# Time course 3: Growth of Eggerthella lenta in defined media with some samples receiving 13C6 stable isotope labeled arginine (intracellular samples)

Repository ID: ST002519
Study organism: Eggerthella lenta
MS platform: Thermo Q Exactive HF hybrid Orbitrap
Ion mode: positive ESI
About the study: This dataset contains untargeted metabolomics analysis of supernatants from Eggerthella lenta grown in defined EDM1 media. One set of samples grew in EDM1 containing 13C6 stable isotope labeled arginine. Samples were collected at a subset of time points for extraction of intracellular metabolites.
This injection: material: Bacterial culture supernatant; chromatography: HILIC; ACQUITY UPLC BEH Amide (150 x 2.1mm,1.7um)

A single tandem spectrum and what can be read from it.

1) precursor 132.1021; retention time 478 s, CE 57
51.0232/204 = C4H3+ loss of C2H11NO2
52.0028/80
53.0023/101 = C3HO+ loss of C3H13NO
53.0389/625 = C4H5+ loss of C2H9NO2
58.0653/176 = C3H8N+ loss of C3H6O2
65.0388/348 = C5H5+ loss of CH9NO2
66.0464/161
67.0416/188
72.0809/431 = C4H10N+ loss of C2H4O2
77.0383/141
79.0544/1000 = C6H7+ loss of 2 H2O + NH3
80.0495/84 = C5H6N+ loss of CH8O2
88.0757/129 = C4H10NO+ loss of C2H4O
95.0493/745
104.9000/76
105.0448/335
106.0651/906
109.9561/73

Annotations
1 (132.1021): The ion is C6H14NO2+.
